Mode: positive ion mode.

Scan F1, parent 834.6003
{"mz": [95.084, 105.069, 107.084, 119.084, 121.100, 133.100, 145.100, 147.116, 159.115, 171.115, 185.130, 199.146, 213.161, 337.249, 355.259, 373.269, 391.280, 426.316], "abundance": [6.9, 8.3, 7.7, 7.3, 5.3, 6.4, 9.8, 5.6, 7.7, 5.3, 6.3, 6.1, 8.6, 5.5, 100.0, 74.6, 6.5, 27.5], "label": ["C7H11+", "C8H9+", "C8H11+", "C9H11+", "C9H13+", "C10H13+", "C11H13+", "C11H15+", "C12H15+", "C13H15+", "C14H17+", "C15H19+", "", "C24H33O+", "C24H35O2+", "C24H37O3+", "C24H39O4+", "C31H40N+"]}
Assignment: The ion is C48H84NO10+. Eluted at 6.0 min.

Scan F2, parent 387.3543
{"mz": [55.054, 67.054, 69.069, 72.080, 73.064, 79.053, 81.069, 83.085, 93.069, 95.085, 97.100, 98.059, 105.069, 109.100, 334.306, 352.317, 369.343, 387.353], "abundance": [15.3, 13.1, 9.4, 98.5, 4.5, 4.8, 15.8, 8.4, 5.3, 22.3, 7.3, 6.1, 32.1, 7.4, 5.2, 60.6, 68.5, 100.0], "label": ["C4H7+", "C5H7+", "C5H9+", "C4H10N+", "C4H9O+", "C6H7+", "C6H9+", "C6H11+", "C7H9+", "C7H11+", "C7H13+", "C5H8NO+", "C8H9+", "C8H13+", "", "C22H42NO2+ (H2O + NH3 lost)", "C22H45N2O2+ (H2O lost)", "C22H47N2O3+ precursor"]}
Assignment: C22H47N2O3+; most likely C22H46N2O3 as [M+H]+. No structure assigned. Eluted at 6.1 min.

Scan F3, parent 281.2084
{"mz": [55.054, 67.054, 69.069, 79.053, 81.069, 83.085, 91.053, 93.069, 95.085, 107.084, 119.084, 121.100, 133.100, 137.095, 151.110, 231.172, 249.182, 281.208], "abundance": [30.1, 55.9, 30.9, 44.8, 49.7, 37.7, 35.5, 50.1, 42.9, 35.0, 24.8, 62.1, 29.2, 26.3, 29.0, 26.3, 100.0, 47.0], "label": ["C4H7+", "C5H7+", "C5H9+", "C6H7+", "C6H9+", "C6H11+", "C7H7+", "C7H9+", "C7H11+", "C8H11+", "C9H11+", "C9H13+", "C10H13+", "C9H13O+", "C10H15O+", "C16H23O+ (CH6O2 lost)", "C16H25O2+ (CH4O lost)", "C17H29O3+ precursor"]}
Assignment: The ion is C17H29O3+. Eluted at 6.1 min.

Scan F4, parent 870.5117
{"mz": [53.038, 69.033, 70.064, 81.033, 85.028, 95.085, 97.027, 99.043, 109.027, 115.038, 127.038, 145.048, 169.048, 175.058, 187.058, 205.068, 247.079, 439.350], "abundance": [13.9, 25.1, 7.6, 37.1, 80.1, 5.9, 44.3, 17.3, 100.0, 9.7, 85.8, 8.6, 21.1, 43.2, 51.5, 42.0, 40.8, 5.9], "label": ["C4H5+", "C4H5O+", "", "C5H5O+", "C4H5O2+", "C7H11+", "C5H5O2+", "C5H7O2+", "C6H5O2+", "C5H7O3+", "C6H7O3+", "C6H9O4+", "C8H9O4+", "C7H11O5+", "C8H11O5+", "C8H13O6+", "C10H15O7+", ""]}
Assignment: C45H76NO15+; most likely C45H72O15 as [M+NH4]+. No structure assigned. Eluted at 6.2 min.

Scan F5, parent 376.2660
{"mz": [55.054, 67.053, 79.053, 81.069, 83.085, 91.053, 93.069, 95.084, 97.100, 107.084, 121.100, 123.079, 125.095, 273.181, 291.192, 309.202, 323.218, 341.227], "abundance": [26.4, 22.6, 26.6, 33.3, 19.3, 17.5, 41.6, 24.3, 40.0, 18.3, 37.1, 19.1, 31.3, 18.7, 64.7, 100.0, 26.0, 17.7], "label": ["C4H7+", "C5H7+", "C6H7+", "C6H9+", "C6H11+", "C7H7+", "C7H9+", "C7H11+", "C7H13+", "C8H11+", "C9H13+", "C8H11O+", "C8H13O+", "", "C18H27O3+ (CH11NO3 lost)", "C18H29O4+ (CH9NO2 lost)", "C19H31O4+ (2 H2O + NH3 lost)", ""]}
Assignment: C19H38NO6+; most likely C19H34O6 as [M+NH4]+. No structure assigned. Eluted at 6.2 min.

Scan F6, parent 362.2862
{"mz": [55.054, 67.054, 69.069, 79.053, 81.069, 83.085, 86.095, 91.053, 93.069, 95.084, 97.100, 107.084, 109.100, 173.116, 187.131, 195.136, 203.125, 277.214], "abundance": [29.7, 59.9, 23.9, 28.0, 47.8, 20.8, 100.0, 23.1, 32.6, 24.8, 20.5, 21.5, 59.5, 46.1, 42.3, 19.5, 22.1, 32.5], "label": ["C4H7+", "C5H7+", "C5H9+", "C6H7+", "C6H9+", "C6H11+", "", "C7H7+", "C7H9+", "C7H11+", "C7H13+", "C8H11+", "C8H13+", "C9H17O3+", "C10H19O3+", "C12H19O2+", "", "C18H29O2+ (CH11NO3 lost)"]}
Assignment: The ion is C19H40NO5+. Eluted at 6.2 min.

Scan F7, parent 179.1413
{"mz": [55.054, 67.054, 79.053, 81.069, 91.053, 93.069, 95.085, 97.064, 99.079, 105.069, 107.085, 119.084, 121.100, 123.079, 133.100, 135.115, 161.131, 179.141], "abundance": [7.2, 29.6, 9.7, 82.3, 18.0, 22.9, 54.2, 9.0, 8.7, 26.8, 7.8, 37.3, 10.4, 6.8, 25.1, 21.4, 66.0, 100.0], "label": ["C4H7+", "C5H7+", "C6H7+", "C6H9+ (C6H10O lost)", "C7H7+ (C5H12O lost)", "C7H9+ (C5H10O lost)", "C7H11+ (C5H8O lost)", "C6H9O+ (C6H10 lost)", "C6H11O+ (C6H8 lost)", "C8H9+ (C4H10O lost)", "C8H11+ (C4H8O lost)", "C9H11+ (C3H8O lost)", "C9H13+ (C3H6O lost)", "C8H11O+ (C4H8 lost)", "C10H13+ (C2H6O lost)", "C10H15+ (C2H4O lost)", "C12H17+ (H2O lost)", "C12H19O+ precursor"]}
Assignment: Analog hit: 12-Hydroxy lauric acid | O=C(O)CCCCCCCCCCCO | [M+H-2H2O]+ | delta -2.0157 | -H2. Ion formula C12H19O+. The formula is firmer than the structure. Eluted at 6.3 min.

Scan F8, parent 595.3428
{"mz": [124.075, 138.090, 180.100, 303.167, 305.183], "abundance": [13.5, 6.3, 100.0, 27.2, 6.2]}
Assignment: No confident match or formula. Eluted at 6.3 min.

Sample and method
Source: Mus musculus
MS platform: Q Exactive
Strain: C57BL/6J
Material: feces
Method: Q Exactive
Title: Hyperglycemic Gut Antibiotic Resilience
